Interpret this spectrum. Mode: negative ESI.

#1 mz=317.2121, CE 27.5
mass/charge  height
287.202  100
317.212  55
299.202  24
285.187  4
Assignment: Ion formula C20H29O3-; adduct and structure open. Class: Prenol lipids.
Peak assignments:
  317.212 C20H29O3- precursor
  299.202 C20H27O2- (loss of H2O)
  287.202 C19H27O2- (loss of CH2O)
  285.187 C19H25O2- (loss of CH4O)

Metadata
Organism listed for the study: Selaginella moellendorffii
Acquired on: Q Exactive
Project: Reference metabolome of Selaginella moellendorffii, several tissues, redundant spectra removed
